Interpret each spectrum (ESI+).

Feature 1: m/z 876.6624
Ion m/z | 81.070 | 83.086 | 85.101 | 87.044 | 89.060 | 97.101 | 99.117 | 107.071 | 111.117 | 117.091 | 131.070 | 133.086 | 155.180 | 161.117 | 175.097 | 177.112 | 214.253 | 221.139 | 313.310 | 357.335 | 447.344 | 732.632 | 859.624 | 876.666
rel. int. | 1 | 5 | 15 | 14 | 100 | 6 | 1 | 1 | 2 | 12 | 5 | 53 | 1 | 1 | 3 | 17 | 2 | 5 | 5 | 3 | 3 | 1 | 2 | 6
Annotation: Ion C44H94NO15+, likely [M+NH4]+ of C44H90O15; structure open. Elutes at 354 s.
Structure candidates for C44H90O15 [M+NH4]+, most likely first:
- 43% CCCCCCCCCCCCCCCCOCCOCCOCCOCCOCCOCCOCCOCCOCCOCCOCCOCCOCCOCCO
- 57% none of these

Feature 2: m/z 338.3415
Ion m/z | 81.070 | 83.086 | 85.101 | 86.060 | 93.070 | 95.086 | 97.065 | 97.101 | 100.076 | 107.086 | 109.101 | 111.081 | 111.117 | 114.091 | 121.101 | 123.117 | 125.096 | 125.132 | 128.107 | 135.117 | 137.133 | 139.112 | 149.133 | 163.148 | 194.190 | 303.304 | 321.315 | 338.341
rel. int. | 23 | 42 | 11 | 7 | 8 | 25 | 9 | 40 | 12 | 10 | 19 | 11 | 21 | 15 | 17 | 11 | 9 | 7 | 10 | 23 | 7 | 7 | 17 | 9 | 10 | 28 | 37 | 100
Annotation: Fragments: 321.315 C22H41O+, 97.101 C7H13+, 83.086 C6H11+. Ion C22H44NO+, likely [M+H]+ of C22H43NO; structure open. Elutes at 372 s.

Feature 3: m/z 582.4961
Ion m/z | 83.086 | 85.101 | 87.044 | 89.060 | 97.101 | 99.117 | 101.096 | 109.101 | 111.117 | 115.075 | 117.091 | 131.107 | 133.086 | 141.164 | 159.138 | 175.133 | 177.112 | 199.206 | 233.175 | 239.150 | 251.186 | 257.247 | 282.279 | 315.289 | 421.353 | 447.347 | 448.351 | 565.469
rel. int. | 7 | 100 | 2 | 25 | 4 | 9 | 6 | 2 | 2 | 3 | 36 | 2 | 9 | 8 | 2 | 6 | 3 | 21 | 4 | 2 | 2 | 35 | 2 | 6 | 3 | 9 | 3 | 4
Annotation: Fragment formulas: 257.247 C16H33O2+, 199.206 C13H27O+, 117.091 C6H13O2+, 85.101 C6H13+. Ion C31H68NO8+, likely [M+NH4]+ of C31H64O8; structure open. Elutes at 358 s.
Structure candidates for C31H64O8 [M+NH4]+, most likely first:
- 19% CCCCCCCCCCOCC(C)OCC(C)OCC(C)OCC(C)OCC(C)OCC(C)OCC(C)O (in silico)
- 81% none of these

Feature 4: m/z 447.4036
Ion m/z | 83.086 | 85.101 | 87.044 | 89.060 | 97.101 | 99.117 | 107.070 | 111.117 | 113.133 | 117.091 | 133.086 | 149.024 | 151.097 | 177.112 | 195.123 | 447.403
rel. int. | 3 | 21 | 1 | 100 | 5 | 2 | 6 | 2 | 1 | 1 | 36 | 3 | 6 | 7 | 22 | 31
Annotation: Main product ions: 195.123 C8H19O5+, 151.097 C6H15O4+, 107.070 C4H11O3+, 97.101 C7H13+, 85.101 C6H13+. Ion C26H55O5+, likely [M+H]+ of C26H54O5; structure open. Elutes at 376 s.
Structure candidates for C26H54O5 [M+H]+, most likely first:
- 49% 2-[2-[2-(2-octadecoxyethoxy)ethoxy]ethoxy]ethanol, CCCCCCCCCCCCCCCCCCOCCOCCOCCOCCO
- 51% none of these

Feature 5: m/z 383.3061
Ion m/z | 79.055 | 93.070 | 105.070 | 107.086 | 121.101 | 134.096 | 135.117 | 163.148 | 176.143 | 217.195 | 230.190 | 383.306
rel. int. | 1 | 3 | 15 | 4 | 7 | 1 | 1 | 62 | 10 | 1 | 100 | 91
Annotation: Main product ions: 230.190 C16H24N+, 176.143 C12H18N+, 163.148 C12H19+, 121.101 C9H13+, 107.086 C8H11+, 105.070 C8H9+. Ion C25H39N2O+, likely [M+H]+ of C25H38N2O; structure open. Elutes at 354 s.

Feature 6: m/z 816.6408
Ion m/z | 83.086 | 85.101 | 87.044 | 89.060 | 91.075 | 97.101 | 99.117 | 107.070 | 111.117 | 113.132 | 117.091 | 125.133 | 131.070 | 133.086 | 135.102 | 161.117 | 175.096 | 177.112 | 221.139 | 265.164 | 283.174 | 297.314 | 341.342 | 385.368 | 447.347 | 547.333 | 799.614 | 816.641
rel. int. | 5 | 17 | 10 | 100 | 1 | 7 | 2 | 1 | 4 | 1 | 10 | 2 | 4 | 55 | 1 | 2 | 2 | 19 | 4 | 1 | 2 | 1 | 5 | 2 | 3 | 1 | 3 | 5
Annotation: Peaks explained: 177.112 C8H17O4+, 133.086 C6H13O3+, 117.091 C6H13O2+, 89.060 C4H9O2+, 87.044 C4H7O2+, 85.101 C6H13+. Ion C42H90NO13+, likely [M+NH4]+ of C42H86O13; structure open. Likely class: Organooxygen compounds. Elutes at 373 s.
Structure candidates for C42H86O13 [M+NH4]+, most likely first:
- 30% CCCCCCCCCCCCCCCCCCOCCOCCOCCOCCOCCOCCOCCOCCOCCOCCOCCOCCO
- 70% none of these

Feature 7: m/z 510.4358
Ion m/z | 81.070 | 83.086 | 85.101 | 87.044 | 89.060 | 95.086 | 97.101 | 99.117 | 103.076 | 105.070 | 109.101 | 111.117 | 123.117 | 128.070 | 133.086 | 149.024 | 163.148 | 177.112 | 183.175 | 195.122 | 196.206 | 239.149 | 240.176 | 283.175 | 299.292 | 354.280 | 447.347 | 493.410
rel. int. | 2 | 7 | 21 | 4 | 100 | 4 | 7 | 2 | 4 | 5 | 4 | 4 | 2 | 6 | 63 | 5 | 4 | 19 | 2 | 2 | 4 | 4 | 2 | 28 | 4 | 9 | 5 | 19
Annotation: Fragment formulas: 493.410 C27H57O7+, 283.175 C12H27O7+, 97.101 C7H13+, 85.101 C6H13+. Ion C27H60NO7+, likely [M+NH4]+ of C27H56O7; structure open. Elutes at 351 s.
Structure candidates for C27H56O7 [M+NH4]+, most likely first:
- 50% CCCCCCCCCCCCCCCOCCOCCOCCOCCOCCOCCO
- 50% none of these

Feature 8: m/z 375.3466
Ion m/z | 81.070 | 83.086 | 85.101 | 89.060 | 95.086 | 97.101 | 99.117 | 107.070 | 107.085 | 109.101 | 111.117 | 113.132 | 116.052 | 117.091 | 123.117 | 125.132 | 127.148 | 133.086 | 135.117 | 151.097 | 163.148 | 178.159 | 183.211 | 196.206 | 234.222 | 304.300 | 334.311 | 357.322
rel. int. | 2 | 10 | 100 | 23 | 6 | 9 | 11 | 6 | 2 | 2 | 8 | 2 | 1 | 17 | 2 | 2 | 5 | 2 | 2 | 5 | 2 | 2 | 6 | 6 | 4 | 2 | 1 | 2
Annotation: Ion C22H47O4+, likely [M+H]+ of C22H46O4; structure open. Elutes at 360 s.
Structure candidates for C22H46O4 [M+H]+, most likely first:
- 8% 2-[2-(2-hexadecoxyethoxy)ethoxy]ethanol, CCCCCCCCCCCCCCCCOCCOCCOCCO
- 5% CCCCCCCCCCCCCOCC(C)OCC(C)OCC(C)O (in silico)
- 87% none of these

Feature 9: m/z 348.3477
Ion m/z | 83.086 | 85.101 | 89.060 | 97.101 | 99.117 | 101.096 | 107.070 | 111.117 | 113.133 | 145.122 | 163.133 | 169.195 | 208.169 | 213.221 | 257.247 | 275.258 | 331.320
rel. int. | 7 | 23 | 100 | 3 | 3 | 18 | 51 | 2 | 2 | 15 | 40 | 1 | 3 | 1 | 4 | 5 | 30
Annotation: Assigned ions: 331.320 C20H43O3+, 163.133 C8H19O3+, 145.122 C8H17O2+, 107.070 C4H11O3+, 101.096 C6H13O+, 85.101 C6H13+. Ion C20H46NO3+, likely [M+NH4]+ of C20H42O3; structure open. Elutes at 365 s.
Structure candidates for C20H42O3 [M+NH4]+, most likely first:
- 44% 1-[2-(2-butoxyethoxy)ethoxy]dodecane, CCCCCCCCCCCCOCCOCCOCCCC
- 56% none of these

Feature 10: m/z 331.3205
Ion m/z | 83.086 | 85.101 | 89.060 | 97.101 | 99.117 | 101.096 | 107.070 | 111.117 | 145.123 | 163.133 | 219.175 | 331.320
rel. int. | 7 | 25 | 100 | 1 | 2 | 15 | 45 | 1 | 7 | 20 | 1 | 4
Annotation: Main product ions: 163.133 C8H19O3+, 107.070 C4H11O3+, 101.096 C6H13O+, 85.101 C6H13+. Composition C20H43O3+; not identified further. Elutes at 365 s.

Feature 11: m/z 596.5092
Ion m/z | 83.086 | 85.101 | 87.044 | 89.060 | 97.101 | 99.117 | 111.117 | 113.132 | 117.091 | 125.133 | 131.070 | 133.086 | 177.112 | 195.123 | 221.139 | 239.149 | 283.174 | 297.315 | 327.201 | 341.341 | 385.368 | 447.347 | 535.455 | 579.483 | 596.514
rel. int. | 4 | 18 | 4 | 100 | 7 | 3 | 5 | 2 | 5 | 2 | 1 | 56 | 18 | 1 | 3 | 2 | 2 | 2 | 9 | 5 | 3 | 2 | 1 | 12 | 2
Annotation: Peaks explained: 579.483 C32H67O8+, 327.201 C14H31O8+, 97.101 C7H13+, 85.101 C6H13+. Ion C32H70NO8+, likely [M+NH4]+ of C32H66O8; structure open. Elutes at 375 s.
Structure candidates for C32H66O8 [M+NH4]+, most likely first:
- 51% CCCCCCCCCCCCCCCCCCOCCOCCOCCOCCOCCOCCOCCO
- 49% none of these

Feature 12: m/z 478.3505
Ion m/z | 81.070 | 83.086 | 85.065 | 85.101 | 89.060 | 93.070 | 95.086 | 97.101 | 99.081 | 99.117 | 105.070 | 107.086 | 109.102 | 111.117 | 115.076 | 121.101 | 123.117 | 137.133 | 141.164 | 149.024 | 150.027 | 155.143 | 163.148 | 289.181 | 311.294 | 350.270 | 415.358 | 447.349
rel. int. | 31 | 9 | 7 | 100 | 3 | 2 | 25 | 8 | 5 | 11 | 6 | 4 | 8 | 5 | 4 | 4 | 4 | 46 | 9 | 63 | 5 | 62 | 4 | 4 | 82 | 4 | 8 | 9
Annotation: Fragments: 311.294 C20H39O2+, 149.024 C8H5O3+, 85.101 C6H13+. Composition C28H48NO5+; not identified further. Elutes at 362 s.

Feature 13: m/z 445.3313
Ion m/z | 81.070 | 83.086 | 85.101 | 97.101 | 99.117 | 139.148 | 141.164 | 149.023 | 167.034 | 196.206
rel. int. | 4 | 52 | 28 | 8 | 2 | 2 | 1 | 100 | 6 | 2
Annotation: Assigned ions: 149.023 C8H5O3+, 97.101 C7H13+, 85.101 C6H13+, 83.086 C6H11+. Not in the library, but it fragments like a known compound (CC(CC(=O)OCC=CCO)C1CCC2C3CCC4CC(O)CCC4(C)C3CCC12C) offset by +12.0000 = +C. Ion C28H45O4+, neutral C28H44O4. Elutes at 349 s.

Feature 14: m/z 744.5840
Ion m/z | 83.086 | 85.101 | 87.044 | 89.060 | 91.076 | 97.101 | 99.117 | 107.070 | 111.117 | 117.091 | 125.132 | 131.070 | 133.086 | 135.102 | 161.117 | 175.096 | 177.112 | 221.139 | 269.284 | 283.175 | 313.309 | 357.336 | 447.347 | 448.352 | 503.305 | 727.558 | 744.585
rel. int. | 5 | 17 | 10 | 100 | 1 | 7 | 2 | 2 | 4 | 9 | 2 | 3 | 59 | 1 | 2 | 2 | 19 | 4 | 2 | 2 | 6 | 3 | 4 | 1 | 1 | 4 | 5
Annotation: Fragments: 177.112 C8H17O4+, 133.086 C6H13O3+, 89.060 C4H9O2+. Ion C38H82NO12+, likely [M+NH4]+ of C38H78O12; structure open. Elutes at 355 s.
Structure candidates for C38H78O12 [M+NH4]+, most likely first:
- 44% CCCCCCCCCCCCCCCCOCCOCCOCCOCCOCCOCCOCCOCCOCCOCCOCCO
- 56% none of these

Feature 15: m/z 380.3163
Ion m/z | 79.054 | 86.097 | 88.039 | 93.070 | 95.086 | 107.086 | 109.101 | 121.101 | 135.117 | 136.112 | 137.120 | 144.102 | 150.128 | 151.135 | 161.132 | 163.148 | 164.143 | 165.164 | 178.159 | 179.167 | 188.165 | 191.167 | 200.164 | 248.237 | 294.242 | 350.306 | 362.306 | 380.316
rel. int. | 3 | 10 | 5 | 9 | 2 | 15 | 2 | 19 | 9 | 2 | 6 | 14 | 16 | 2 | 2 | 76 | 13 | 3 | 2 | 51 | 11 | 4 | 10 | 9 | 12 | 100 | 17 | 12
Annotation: Fragment formulas: 362.306 C23H40NO2+, 350.306 C22H40NO2+, 163.148 C12H19+, 150.128 C10H16N+, 121.101 C9H13+, 107.086 C8H11+. Composition C23H42NO3+; not identified further. Elutes at 357 s.

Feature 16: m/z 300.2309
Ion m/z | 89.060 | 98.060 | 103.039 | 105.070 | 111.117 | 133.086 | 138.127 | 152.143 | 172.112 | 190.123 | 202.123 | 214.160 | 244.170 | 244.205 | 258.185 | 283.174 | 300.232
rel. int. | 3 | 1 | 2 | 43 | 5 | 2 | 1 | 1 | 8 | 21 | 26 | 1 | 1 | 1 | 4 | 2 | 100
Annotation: Fragments: 202.123 C13H16NO+, 190.123 C12H16NO+, 105.070 C8H9+. Composition C20H30NO+; not identified further. Elutes at 354 s.

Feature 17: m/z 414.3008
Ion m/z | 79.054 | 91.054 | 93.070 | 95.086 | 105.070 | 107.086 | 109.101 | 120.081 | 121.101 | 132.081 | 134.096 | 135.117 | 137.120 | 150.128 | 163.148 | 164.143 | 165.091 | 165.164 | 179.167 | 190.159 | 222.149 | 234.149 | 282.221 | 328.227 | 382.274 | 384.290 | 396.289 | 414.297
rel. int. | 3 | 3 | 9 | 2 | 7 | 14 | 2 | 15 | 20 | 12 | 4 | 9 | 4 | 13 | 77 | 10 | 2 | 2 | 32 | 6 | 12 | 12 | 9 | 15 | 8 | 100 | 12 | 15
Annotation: Peaks explained: 384.290 C25H38NO2+, 163.148 C12H19+, 121.101 C9H13+. Composition C26H40NO3+; not identified further. Elutes at 351 s.

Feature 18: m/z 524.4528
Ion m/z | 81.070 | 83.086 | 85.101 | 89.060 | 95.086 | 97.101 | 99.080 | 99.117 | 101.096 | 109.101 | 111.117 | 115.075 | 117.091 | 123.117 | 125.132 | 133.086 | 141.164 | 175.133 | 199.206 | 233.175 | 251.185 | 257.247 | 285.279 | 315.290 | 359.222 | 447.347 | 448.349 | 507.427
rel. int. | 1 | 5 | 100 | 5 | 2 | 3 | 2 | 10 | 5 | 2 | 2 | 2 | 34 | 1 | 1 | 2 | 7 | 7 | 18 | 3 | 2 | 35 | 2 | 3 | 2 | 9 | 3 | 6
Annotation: Peaks explained: 257.247 C16H33O2+, 199.206 C13H27O+, 117.091 C6H13O2+, 85.101 C6H13+. Ion C28H62NO7+, likely [M+NH4]+ of C28H58O7; structure open. Likely class: Organooxygen compounds. Elutes at 354 s.
Structure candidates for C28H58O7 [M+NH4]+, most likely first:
- 22% CCCCCCCCCCOCC(C)OCC(C)OCC(C)OCC(C)OCC(C)OCC(C)O (in silico)
- 78% none of these

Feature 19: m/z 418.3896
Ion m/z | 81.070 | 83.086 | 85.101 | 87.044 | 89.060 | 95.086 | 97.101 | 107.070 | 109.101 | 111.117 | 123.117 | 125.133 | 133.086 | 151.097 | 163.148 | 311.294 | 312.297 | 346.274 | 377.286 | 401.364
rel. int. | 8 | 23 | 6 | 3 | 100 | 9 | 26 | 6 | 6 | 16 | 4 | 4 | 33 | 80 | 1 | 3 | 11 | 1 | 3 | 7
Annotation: Peaks explained: 151.097 C6H15O4+, 97.101 C7H13+, 83.086 C6H11+. Ion C24H52NO4+, likely [M+NH4]+ of C24H48O4; structure open. Elutes at 361 s.
Structure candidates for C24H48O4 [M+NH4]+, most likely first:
- 44% 2-[2-[2-[(Z)-octadec-9-enoxy]ethoxy]ethoxy]ethanol, CCCCCCCCC=CCCCCCCCCOCCOCCOCCO
- 56% none of these

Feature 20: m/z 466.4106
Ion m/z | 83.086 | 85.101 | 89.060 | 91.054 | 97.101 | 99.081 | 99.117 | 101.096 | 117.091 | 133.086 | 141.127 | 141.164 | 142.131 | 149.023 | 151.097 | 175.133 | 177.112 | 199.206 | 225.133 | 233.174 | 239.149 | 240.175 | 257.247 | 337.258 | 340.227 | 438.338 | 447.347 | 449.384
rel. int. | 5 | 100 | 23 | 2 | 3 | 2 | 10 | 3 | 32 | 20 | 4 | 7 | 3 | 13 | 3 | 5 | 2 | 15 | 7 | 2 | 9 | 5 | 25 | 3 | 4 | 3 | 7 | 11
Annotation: Ion C25H56NO6+, likely [M+NH4]+ of C25H52O6; structure open. Elutes at 348 s.
Structure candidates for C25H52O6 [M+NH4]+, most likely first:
- 19% CCCCCCCCCCOCC(C)OCC(C)OCC(C)OCC(C)OCC(C)O (in silico)
- 4% CCCCCCCCCCOC(C)COC(C)COC(C)COC(C)COC(C)CO
- 77% none of these

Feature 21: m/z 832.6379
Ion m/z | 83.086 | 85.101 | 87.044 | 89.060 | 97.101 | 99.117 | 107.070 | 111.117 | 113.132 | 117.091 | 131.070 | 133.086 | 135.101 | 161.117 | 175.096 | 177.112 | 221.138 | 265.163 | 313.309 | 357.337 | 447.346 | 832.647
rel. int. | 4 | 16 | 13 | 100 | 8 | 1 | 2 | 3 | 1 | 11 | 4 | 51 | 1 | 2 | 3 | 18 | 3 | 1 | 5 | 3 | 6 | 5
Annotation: Main product ions: 177.112 C8H17O4+, 133.086 C6H13O3+, 117.091 C6H13O2+, 89.060 C4H9O2+, 87.044 C4H7O2+, 85.101 C6H13+. Ion C42H90NO14+, likely [M+NH4]+ of C42H86O14; structure open. Elutes at 355 s.
Structure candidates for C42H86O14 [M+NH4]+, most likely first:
- 30% CCCCCCCCCCCCCCCCOCCOCCOCCOCCOCCOCCOCCOCCOCCOCCOCCOCCOCCO
- 70% none of these

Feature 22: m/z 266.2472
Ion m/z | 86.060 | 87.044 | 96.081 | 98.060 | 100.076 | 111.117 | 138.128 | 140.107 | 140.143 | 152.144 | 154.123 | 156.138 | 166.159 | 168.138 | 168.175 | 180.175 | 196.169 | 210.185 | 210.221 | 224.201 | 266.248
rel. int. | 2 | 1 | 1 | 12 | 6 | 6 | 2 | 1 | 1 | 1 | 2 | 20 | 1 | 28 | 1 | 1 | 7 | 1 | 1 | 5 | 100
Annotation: Main product ions: 168.138 C10H18NO+, 156.138 C9H18NO+, 98.060 C5H8NO+. Composition C17H32NO+; not identified further. Elutes at 370 s.

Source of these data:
Species: Amycolatopsis
Acquired on: Q-Exactive
Study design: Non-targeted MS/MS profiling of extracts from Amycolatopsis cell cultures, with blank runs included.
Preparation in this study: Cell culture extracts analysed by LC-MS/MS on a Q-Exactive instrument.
Material: cell culture extract
Method: Q-Exactive LC-MS/MS
Data set: Amycolatopsis Extracts
Keywords: Amycolatopsis, LC-MS/MS, extracts
